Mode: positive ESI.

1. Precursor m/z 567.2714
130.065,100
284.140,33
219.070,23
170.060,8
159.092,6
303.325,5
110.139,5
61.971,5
Ion formula C32H35N6O4+; adduct and structure open. Likely class: Carboxylic acids and derivatives. (p = 1.00). Retention 136 s.
Candidates for C16H17N3O2 [2M+H]+, with the chance of each: cyclo(L-Trp-L-Pro), O=C1NC(Cc2c[nH]c3ccccc23)C(=O)N2CCCC12, p=30%; something else, p=70%
Peak formulas, by exact mass: m/z 130.065 C9H8N+; m/z 159.092 C10H11N2+; m/z 170.060 C11H8NO+; m/z 284.140 C16H18N3O2+

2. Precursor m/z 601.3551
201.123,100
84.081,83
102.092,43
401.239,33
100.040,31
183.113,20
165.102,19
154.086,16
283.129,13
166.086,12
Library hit: deferrioxamine E; C27H48N6O9; [M+H]+; C1CC(=O)N(O)CCCCCNC(=O)CCC(=O)N(O)CCCCCNC(=O)CCC(=O)N(O)CCCCCNC1=O. (Macrolactams). Retention 139 s.
Peak formulas, by exact mass: m/z 84.081 C5H10N+; m/z 100.040 C4H6NO2+; m/z 102.092 C5H12NO+; m/z 154.086 C8H12NO2+; m/z 165.102 C9H13N2O+; m/z 166.086 C9H12NO2+; m/z 183.113 C9H15N2O2+; m/z 201.123 C9H17N2O3+; m/z 283.129 C13H19N2O5+; m/z 401.239 C18H33N4O6+

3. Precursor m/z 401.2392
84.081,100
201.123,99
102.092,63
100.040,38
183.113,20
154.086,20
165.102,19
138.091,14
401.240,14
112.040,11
Level 3: C18H32N4O6 | [M+H]+ | Bisucaberin or isomer | O=C1CCC(=O)N(O)CCCCCNC(=O)CCC(=O)N(O)CCCCCN1. Belongs to Macrolactams. Possibly an in-source product of scan 2. Retention 140 s.
Peak formulas, by exact mass: m/z 84.081 C5H10N+; m/z 100.040 C4H6NO2+; m/z 102.092 C5H12NO+; m/z 112.040 C5H6NO2+; m/z 138.091 C8H12NO+; m/z 154.086 C8H12NO2+; m/z 165.102 C9H13N2O+; m/z 183.113 C9H15N2O2+; m/z 201.123 C9H17N2O3+; m/z 401.240 precursor

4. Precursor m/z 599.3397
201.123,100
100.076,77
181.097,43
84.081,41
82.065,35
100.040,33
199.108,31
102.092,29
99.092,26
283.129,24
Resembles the [M+H]+ spectrum of desmethylenylnocardamine (O=C1CCC(=O)N(O)CCCCCNC(=O)CCC(=O)N(O)CCCCNC(=O)CCC(=O)N(O)CCCCCN1, m/z 587.3399); the precursor differs by +C. Likely C27H46N6O9, observed as [M+H]+. The scaffold is a hypothesis. Retention 149 s.
Peak formulas, by exact mass: m/z 82.065 C5H8N+; m/z 84.081 C5H10N+; m/z 100.040 C4H6NO2+; m/z 100.076 C5H10NO+; m/z 102.092 C5H12NO+; m/z 181.097 C9H13N2O2+; m/z 199.108 C9H15N2O3+; m/z 201.123 C9H17N2O3+; m/z 283.129 C13H19N2O5+

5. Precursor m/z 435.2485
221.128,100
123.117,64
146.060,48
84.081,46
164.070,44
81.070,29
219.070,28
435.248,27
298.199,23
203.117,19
Likely formula C23H34N2O6 ([M+H]+, ion C23H35N2O6+). Likely class: Benzene and substituted derivatives. (p = 0.97). Retention 159 s.
Peak formulas, by exact mass: m/z 81.070 C6H9+; m/z 84.081 C5H10N+; m/z 123.117 C9H15+; m/z 146.060 C9H8NO+; m/z 164.070 C9H10NO2+; m/z 203.117 C12H15N2O+; m/z 221.128 C12H17N2O2+; m/z 435.248 precursor

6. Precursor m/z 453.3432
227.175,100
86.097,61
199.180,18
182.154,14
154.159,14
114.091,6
Ion formula C24H45N4O4+; adduct and structure open. Likely class: Carboxylic acids and derivatives. (p = 0.99). Retention 160 s.
Peak formulas, by exact mass: m/z 86.097 C5H12N+; m/z 114.091 C6H12NO+; m/z 154.159 C10H20N+; m/z 182.154 C11H20NO+; m/z 199.180 C11H23N2O+; m/z 227.175 C12H23N2O2+

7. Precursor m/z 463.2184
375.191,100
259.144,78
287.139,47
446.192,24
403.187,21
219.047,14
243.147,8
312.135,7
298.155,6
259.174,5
Ion formula C22H31N4O7+; adduct and structure open. (p = 0.93). Retention 183 s.
Peak formulas, by exact mass: m/z 259.144 C15H19N2O2+; m/z 287.139 C16H19N2O3+; m/z 298.155 C17H20N3O2+; m/z 312.135 C17H18N3O3+; m/z 375.191 C20H27N2O5+ (C2H4N2O2 lost); m/z 403.187 C21H27N2O6+ (CH4N2O lost); m/z 446.192 C22H28N3O7+ (NH3 lost)

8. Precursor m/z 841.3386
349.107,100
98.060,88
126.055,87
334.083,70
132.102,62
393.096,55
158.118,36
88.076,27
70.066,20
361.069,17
Likely formula C42H52N2O16 ([M+H]+, ion C42H53N2O16+). Likely class: Anthracyclines. (p = 0.99). Retention 224 s.
Candidates for C42H52N2O16 [M+H]+, with the chance of each: CCC1(O)CC(OC2CC(N(C)C)C(OC3CC(O)C(OC4OC(C)C(=O)C=C4N)C(C)O3)C(C)O2)c2c(cc3c(c2O)C(=O)c2c(O)ccc(O)c2C3=O)C1C(=O)OC, p=44%; 11-Hydroxy-aclacinomycin X, CCC1(O)CC(OC2CC(N(C)C)C(OC3CC(O)C(OC4OC(C)C(=O)C=C4N)C(C)O3)C(C)O2)c2c(O)c3c(c(O)c2C1C(=O)OC)C(=O)c1cccc(O)c1C3=O, p=11%; something else, p=45%
Peak formulas, by exact mass: m/z 70.066 C4H8N+; m/z 88.076 C4H10NO+; m/z 98.060 C5H8NO+; m/z 126.055 C6H8NO2+; m/z 132.102 C6H14NO2+; m/z 158.118 C8H16NO2+; m/z 334.083 C20H14O5+•; m/z 349.107 C21H17O5+; m/z 393.096 C22H17O7+

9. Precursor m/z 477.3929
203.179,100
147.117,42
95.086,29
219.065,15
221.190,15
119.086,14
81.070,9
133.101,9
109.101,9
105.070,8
Ion formula C30H53O4+; adduct and structure open. (p = 0.99). Retention 273 s.
Peak formulas, by exact mass: m/z 81.070 C6H9+; m/z 95.086 C7H11+; m/z 105.070 C8H9+; m/z 109.101 C8H13+; m/z 119.086 C9H11+; m/z 133.101 C10H13+; m/z 147.117 C11H15+; m/z 203.179 C15H23+; m/z 221.190 C15H25O+

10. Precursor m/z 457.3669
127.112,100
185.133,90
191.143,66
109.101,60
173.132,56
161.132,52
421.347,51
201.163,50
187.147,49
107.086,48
Ion formula C30H49O3+; adduct and structure open. (p = 1.00). Retention 301 s.
Peak formulas, by exact mass: m/z 107.086 C8H11+; m/z 109.101 C8H13+; m/z 127.112 C8H15O+; m/z 161.132 C12H17+; m/z 173.132 C13H17+; m/z 185.133 C14H17+; m/z 187.147 C14H19+; m/z 191.143 C13H19O+; m/z 421.347 C30H45O+ (2 H2O lost)

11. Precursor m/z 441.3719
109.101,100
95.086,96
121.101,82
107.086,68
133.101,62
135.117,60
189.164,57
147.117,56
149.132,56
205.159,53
Ion formula C30H49O2+; adduct and structure open. Likely class: Prenol lipids. (p = 1.00). Retention 307 s.
Peak formulas, by exact mass: m/z 95.086 C7H11+; m/z 107.086 C8H11+; m/z 109.101 C8H13+; m/z 121.101 C9H13+; m/z 133.101 C10H13+; m/z 135.117 C10H15+; m/z 147.117 C11H15+; m/z 149.132 C11H17+; m/z 189.164 C14H21+; m/z 205.159 C14H21O+

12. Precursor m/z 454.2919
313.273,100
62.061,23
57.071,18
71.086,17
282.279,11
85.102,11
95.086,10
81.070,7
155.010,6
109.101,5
Fragments are those of a lysophosphatidylethanolamine. Mass fits LPE 16:0, C21H44NO7P, as [M+H]+. Retention 317 s.
Peak formulas, by exact mass: m/z 57.071 C4H9+; m/z 62.061 C2H8NO+; m/z 71.086 C5H11+; m/z 81.070 C6H9+; m/z 85.102 C6H13+; m/z 95.086 C7H11+; m/z 109.101 C8H13+; m/z 155.010 C3H8O5P+; m/z 282.279 C18H36NO+

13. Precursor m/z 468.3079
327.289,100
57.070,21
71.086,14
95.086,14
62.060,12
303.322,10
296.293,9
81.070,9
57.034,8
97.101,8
LPE 17:0, C22H46NO7P, [M+H]+; lysophosphatidylethanolamine by its class-specific fragments. Retention 323 s.
Peak formulas, by exact mass: m/z 57.034 C3H5O+; m/z 57.070 C4H9+; m/z 62.060 C2H8NO+; m/z 71.086 C5H11+; m/z 81.070 C6H9+; m/z 95.086 C7H11+; m/z 97.101 C7H13+

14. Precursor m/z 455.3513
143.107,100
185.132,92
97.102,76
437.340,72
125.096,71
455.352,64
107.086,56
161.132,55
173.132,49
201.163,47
Ion formula C30H47O3+; adduct and structure open. (p = 1.00). Retention 323 s.
Peak formulas, by exact mass: m/z 97.102 C7H13+; m/z 107.086 C8H11+; m/z 125.096 C8H13O+; m/z 143.107 C8H15O2+; m/z 161.132 C12H17+; m/z 173.132 C13H17+; m/z 185.132 C14H17+; m/z 201.163 C15H21+; m/z 455.352 precursor

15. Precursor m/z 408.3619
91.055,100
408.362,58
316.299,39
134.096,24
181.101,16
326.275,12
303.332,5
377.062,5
Likely formula C29H46N ([M]+, ion C29H46N+). Likely class: Benzene and substituted derivatives. (p = 0.93). Retention 331 s.
Candidates for C29H46N [M]+, with the chance of each: CCCCCCCCCCCCCC[N+](C)(Cc1ccccc1)Cc1ccccc1 (in silico), p=17%; something else, p=83%
Peak formulas, by exact mass: m/z 91.055 C7H7+; m/z 134.096 C9H12N+; m/z 181.101 C14H13+; m/z 316.299 C22H38N+ (C7H8 lost); m/z 408.362 precursor

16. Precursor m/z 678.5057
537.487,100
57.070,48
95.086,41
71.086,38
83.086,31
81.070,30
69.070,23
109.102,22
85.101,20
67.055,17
phosphatidylethanolamine; PE 31:0; C36H72NO8P; [M+H]+. Retention 333 s.
Peak formulas, by exact mass: m/z 57.070 C4H9+; m/z 67.055 C5H7+; m/z 69.070 C5H9+; m/z 71.086 C5H11+; m/z 81.070 C6H9+; m/z 83.086 C6H11+; m/z 85.101 C6H13+; m/z 95.086 C7H11+; m/z 109.102 C8H13+; m/z 537.487 C34H65O4+

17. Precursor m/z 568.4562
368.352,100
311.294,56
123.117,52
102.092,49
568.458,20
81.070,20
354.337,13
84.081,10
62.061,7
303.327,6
Likely formula C33H61NO6 ([M+H]+, ion C33H62NO6+). Likely class: Fatty Acyls. (p = 0.96). Retention 337 s.
Candidates for C33H61NO6 [M+H]+, with the chance of each: CCCCCCCCCCCCCCCCCC(=O)OCCN1C(C)(C)CC(OC(=O)CCC(=O)O)CC1(C)C (in silico), p=22%; something else, p=78%
Peak formulas, by exact mass: m/z 62.061 C2H8NO+; m/z 81.070 C6H9+; m/z 84.081 C5H10N+; m/z 102.092 C5H12NO+; m/z 123.117 C9H15+; m/z 311.294 C20H39O2+; m/z 354.337 C22H44NO2+; m/z 368.352 C23H46NO2+; m/z 568.458 precursor

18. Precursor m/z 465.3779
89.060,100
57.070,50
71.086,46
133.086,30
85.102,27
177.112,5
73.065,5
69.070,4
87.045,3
Ion formula C25H53O7+; adduct and structure open. Likely class: Organooxygen compounds. (p = 1.00). Retention 346 s.
Peak formulas, by exact mass: m/z 57.070 C4H9+; m/z 69.070 C5H9+; m/z 71.086 C5H11+; m/z 73.065 C4H9O+; m/z 85.102 C6H13+

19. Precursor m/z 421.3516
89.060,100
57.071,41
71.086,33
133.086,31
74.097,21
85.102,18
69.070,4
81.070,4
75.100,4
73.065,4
Likely formula C23H48O6 ([M+H]+, ion C23H49O6+). Likely class: Organooxygen compounds. (p = 0.96). Retention 352 s.
Candidates for C23H48O6 [M+H]+, with the chance of each: 2-[2-[2-[2-(2-tridecoxyethoxy)ethoxy]ethoxy]ethoxy]ethanol, CCCCCCCCCCCCCOCCOCCOCCOCCOCCO, p=30%; something else, p=70%
Peak formulas, by exact mass: m/z 57.071 C4H9+; m/z 69.070 C5H9+; m/z 71.086 C5H11+; m/z 81.070 C6H9+; m/z 85.102 C6H13+

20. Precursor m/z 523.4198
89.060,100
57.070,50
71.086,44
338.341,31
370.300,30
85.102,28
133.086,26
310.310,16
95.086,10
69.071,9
Likely formula C28H58O8 ([M+H]+, ion C28H59O8+). Likely class: Organooxygen compounds. (p = 0.94). Retention 358 s.
Candidates for C28H58O8 [M+H]+, with the chance of each: CCCCCCCCCCCCCCOCCOCCOCCOCCOCCOCCOCCO, p=48%; CCCCCCCCCCCC(C)COCCOCCOCCOCCOCCOCCOCCO (in silico), p=3%; something else, p=49%
Peak formulas, by exact mass: m/z 57.070 C4H9+; m/z 69.071 C5H9+; m/z 71.086 C5H11+; m/z 85.102 C6H13+; m/z 95.086 C7H11+

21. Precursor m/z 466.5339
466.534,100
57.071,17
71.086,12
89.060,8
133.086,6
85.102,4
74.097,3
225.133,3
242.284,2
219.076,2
Ion formula C32H68N+; adduct and structure open. Likely class: Organonitrogen compounds. (p = 0.95). Retention 362 s.
Peak formulas, by exact mass: m/z 57.071 C4H9+; m/z 71.086 C5H11+; m/z 74.097 C4H12N+; m/z 85.102 C6H13+; m/z 242.284 C16H36N+; m/z 466.534 precursor

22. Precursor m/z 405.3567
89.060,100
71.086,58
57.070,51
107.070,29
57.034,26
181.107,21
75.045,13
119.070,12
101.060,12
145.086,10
Likely formula C23H48O5 ([M+H]+, ion C23H49O5+). Likely class: Glycerolipids. (p = 0.99). Retention 367 s.
Peak formulas, by exact mass: m/z 57.034 C3H5O+; m/z 57.070 C4H9+; m/z 71.086 C5H11+; m/z 75.045 C3H7O2+; m/z 101.060 C5H9O2+; m/z 107.070 C4H11O3+; m/z 119.070 C5H11O3+; m/z 145.086 C7H13O3+; m/z 181.107 C7H17O5+

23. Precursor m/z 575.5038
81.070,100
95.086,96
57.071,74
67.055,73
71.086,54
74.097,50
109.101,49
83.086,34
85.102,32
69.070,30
Likely formula C37H68O5 ([M+H-H2O]+, ion C37H67O4+). Likely class: Glycerolipids. (p = 0.94). Retention 382 s.
Peak formulas, by exact mass: m/z 57.071 C4H9+; m/z 67.055 C5H7+; m/z 69.070 C5H9+; m/z 71.086 C5H11+; m/z 81.070 C6H9+; m/z 83.086 C6H11+; m/z 85.102 C6H13+; m/z 95.086 C7H11+; m/z 109.101 C8H13+

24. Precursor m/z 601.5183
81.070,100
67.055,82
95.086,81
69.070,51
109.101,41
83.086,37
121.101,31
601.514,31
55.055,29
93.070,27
Likely formula C39H70O5 ([M+H-H2O]+, ion C39H69O4+). Likely class: Glycerolipids. (p = 0.91). Retention 388 s.
Peak formulas, by exact mass: m/z 55.055 C4H7+; m/z 67.055 C5H7+; m/z 69.070 C5H9+; m/z 81.070 C6H9+; m/z 83.086 C6H11+; m/z 93.070 C7H9+; m/z 95.086 C7H11+; m/z 109.101 C8H13+; m/z 121.101 C9H13+; m/z 601.514 precursor

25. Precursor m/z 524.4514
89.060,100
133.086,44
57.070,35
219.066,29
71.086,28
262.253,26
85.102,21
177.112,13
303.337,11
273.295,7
Ion formula C28H62NO7+; adduct and structure open. Likely class: Organooxygen compounds. (p = 0.99). Retention 408 s.
Peak formulas, by exact mass: m/z 57.070 C4H9+; m/z 71.086 C5H11+; m/z 85.102 C6H13+; m/z 262.253 C18H32N+

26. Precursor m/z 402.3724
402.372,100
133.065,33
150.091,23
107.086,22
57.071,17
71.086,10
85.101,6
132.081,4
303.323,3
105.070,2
Likely formula C27H47NO ([M+H]+, ion C27H48NO+). Likely class: Benzene and substituted derivatives. (p = 0.99). Retention 409 s.
Candidates for C27H47NO [M+H]+, with the chance of each: 2,3-dimethyl-N-octadecylbenzamide, CCCCCCCCCCCCCCCCCCNC(=O)c1cccc(C)c1C, p=35%; CCCCCCCCCCCCCCCCCCNC(=O)c1cc(C)cc(C)c1 (in silico), p=5%; CCCCCCCCCCCCCCCCCCNC(=O)c1ccc(C)cc1C (in silico), p=4%; something else, p=56%
Peak formulas, by exact mass: m/z 57.071 C4H9+; m/z 71.086 C5H11+; m/z 85.101 C6H13+; m/z 105.070 C8H9+; m/z 107.086 C8H11+; m/z 132.081 C9H10N+; m/z 133.065 C9H9O+; m/z 150.091 C9H12NO+; m/z 402.372 precursor

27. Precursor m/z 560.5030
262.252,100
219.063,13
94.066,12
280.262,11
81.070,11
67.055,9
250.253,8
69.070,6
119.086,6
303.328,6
Likely formula C36H65NO3 ([M+H]+, ion C36H66NO3+). (p = 0.92). Retention 410 s.
Peak formulas, by exact mass: m/z 67.055 C5H7+; m/z 69.070 C5H9+; m/z 81.070 C6H9+; m/z 94.066 C6H8N+; m/z 119.086 C9H11+; m/z 250.253 C17H32N+; m/z 262.252 C18H32N+

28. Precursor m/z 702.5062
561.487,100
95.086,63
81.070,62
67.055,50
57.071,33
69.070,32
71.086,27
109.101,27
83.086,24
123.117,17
PE 33:2, C38H72NO8P, [M+H]+; phosphatidylethanolamine by its class-specific fragments. Retention 421 s.
Peak formulas, by exact mass: m/z 57.071 C4H9+; m/z 67.055 C5H7+; m/z 69.070 C5H9+; m/z 71.086 C5H11+; m/z 81.070 C6H9+; m/z 83.086 C6H11+; m/z 95.086 C7H11+; m/z 109.101 C8H13+; m/z 123.117 C9H15+; m/z 561.487 C36H65O4+

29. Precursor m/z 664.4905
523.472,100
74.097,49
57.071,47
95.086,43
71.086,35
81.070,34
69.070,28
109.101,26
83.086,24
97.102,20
PE 30:0, C35H70NO8P, [M+H]+; phosphatidylethanolamine by its class-specific fragments. Retention 429 s.
Peak formulas, by exact mass: m/z 57.071 C4H9+; m/z 69.070 C5H9+; m/z 71.086 C5H11+; m/z 74.097 C4H12N+; m/z 81.070 C6H9+; m/z 83.086 C6H11+; m/z 95.086 C7H11+; m/z 97.102 C7H13+; m/z 109.101 C8H13+; m/z 523.472 C33H63O4+

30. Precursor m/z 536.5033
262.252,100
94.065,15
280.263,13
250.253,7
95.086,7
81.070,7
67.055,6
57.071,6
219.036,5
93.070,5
Likely formula C34H65NO3 ([M+H]+, ion C34H66NO3+). (p = 0.96). Retention 429 s.
Peak formulas, by exact mass: m/z 57.071 C4H9+; m/z 67.055 C5H7+; m/z 81.070 C6H9+; m/z 93.070 C7H9+; m/z 94.065 C6H8N+; m/z 95.086 C7H11+; m/z 250.253 C17H32N+; m/z 262.252 C18H32N+

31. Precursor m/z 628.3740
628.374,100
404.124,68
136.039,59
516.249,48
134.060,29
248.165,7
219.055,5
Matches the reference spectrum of Bemotrizinol. Formula C38H49N3O5, ion [M+H]+, structure CCCCC(CC)COc1ccc(-c2nc(-c3ccc(OC)cc3)nc(-c3ccc(OCC(CC)CCCC)cc3O)n2)c(O)c1. Class: Benzenoids > Phenol ethers. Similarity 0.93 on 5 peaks. Retention 439 s.
Peak formulas, by exact mass: m/z 134.060 C8H8NO+; m/z 136.039 C7H6NO2+; m/z 248.165 C15H22NO2+; m/z 404.124 C22H18N3O5+; m/z 516.249 C30H34N3O5+; m/z 628.374 precursor

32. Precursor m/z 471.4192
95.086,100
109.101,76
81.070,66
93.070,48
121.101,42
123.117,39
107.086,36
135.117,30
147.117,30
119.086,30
Likely formula C32H54O2 ([M+H]+, ion C32H55O2+). Likely class: Prenol lipids. (p = 0.79). Retention 444 s.
Peak formulas, by exact mass: m/z 81.070 C6H9+; m/z 93.070 C7H9+; m/z 95.086 C7H11+; m/z 107.086 C8H11+; m/z 109.101 C8H13+; m/z 119.086 C9H11+; m/z 121.101 C9H13+; m/z 123.117 C9H15+; m/z 135.117 C10H15+; m/z 147.117 C11H15+

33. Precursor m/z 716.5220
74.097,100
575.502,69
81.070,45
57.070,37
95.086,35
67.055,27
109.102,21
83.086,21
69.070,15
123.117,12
phosphatidylethanolamine; PE 34:2; C39H74NO8P; [M+H]+. Retention 451 s.
Peak formulas, by exact mass: m/z 57.070 C4H9+; m/z 67.055 C5H7+; m/z 69.070 C5H9+; m/z 74.097 C4H12N+; m/z 81.070 C6H9+; m/z 83.086 C6H11+; m/z 95.086 C7H11+; m/z 109.102 C8H13+; m/z 123.117 C9H15+

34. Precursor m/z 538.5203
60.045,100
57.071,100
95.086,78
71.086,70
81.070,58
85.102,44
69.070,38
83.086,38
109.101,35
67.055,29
Likely formula C34H67NO3 ([M+H]+, ion C34H68NO3+). (p = 0.94). Retention 476 s.
Candidates for C34H67NO3 [M+H]+, with the chance of each: 2-(hexadecanoylamino)ethyl hexadecanoate, CCCCCCCCCCCCCCCC(=O)NCCOC(=O)CCCCCCCCCCCCCCC, p=10%; something else, p=90%
Peak formulas, by exact mass: m/z 57.071 C4H9+; m/z 60.045 C2H6NO+; m/z 67.055 C5H7+; m/z 69.070 C5H9+; m/z 71.086 C5H11+; m/z 81.070 C6H9+; m/z 83.086 C6H11+; m/z 85.102 C6H13+; m/z 95.086 C7H11+; m/z 109.101 C8H13+

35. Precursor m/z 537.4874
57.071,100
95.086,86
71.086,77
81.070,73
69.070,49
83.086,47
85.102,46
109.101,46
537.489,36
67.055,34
Best ion formula, uncertain: C34H65O4+. Retention 478 s.
Peak formulas, by exact mass: m/z 57.071 C4H9+; m/z 67.055 C5H7+; m/z 69.070 C5H9+; m/z 71.086 C5H11+; m/z 81.070 C6H9+; m/z 83.086 C6H11+; m/z 85.102 C6H13+; m/z 95.086 C7H11+; m/z 109.101 C8H13+; m/z 537.489 precursor

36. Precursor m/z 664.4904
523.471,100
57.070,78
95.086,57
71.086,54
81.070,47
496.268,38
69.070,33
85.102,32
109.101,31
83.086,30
[M+H]+ of PE 30:0, C35H70NO8P (rule-based lipid annotation). Retention 479 s.
Peak formulas, by exact mass: m/z 57.070 C4H9+; m/z 69.070 C5H9+; m/z 71.086 C5H11+; m/z 81.070 C6H9+; m/z 83.086 C6H11+; m/z 85.102 C6H13+; m/z 95.086 C7H11+; m/z 109.101 C8H13+

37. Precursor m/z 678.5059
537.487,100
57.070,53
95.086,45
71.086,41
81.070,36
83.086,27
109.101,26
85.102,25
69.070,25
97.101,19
Level 3: PE 31:0 | C36H72NO8P | [M+H]+. Retention 480 s.
Peak formulas, by exact mass: m/z 57.070 C4H9+; m/z 69.070 C5H9+; m/z 71.086 C5H11+; m/z 81.070 C6H9+; m/z 83.086 C6H11+; m/z 85.102 C6H13+; m/z 95.086 C7H11+; m/z 97.101 C7H13+; m/z 109.101 C8H13+; m/z 537.487 C34H65O4+

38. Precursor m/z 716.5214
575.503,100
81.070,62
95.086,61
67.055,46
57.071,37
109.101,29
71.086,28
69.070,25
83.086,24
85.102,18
Level 3: PE 34:2 | C39H74NO8P | [M+H]+. Retention 480 s.
Peak formulas, by exact mass: m/z 57.071 C4H9+; m/z 67.055 C5H7+; m/z 69.070 C5H9+; m/z 71.086 C5H11+; m/z 81.070 C6H9+; m/z 83.086 C6H11+; m/z 85.102 C6H13+; m/z 95.086 C7H11+; m/z 109.101 C8H13+; m/z 575.503 C37H67O4+

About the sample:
Organism or sample type: Streptomyces sp.
Mass spectrometer: Q Exactive HF
Method: high mass range acquisition
Title: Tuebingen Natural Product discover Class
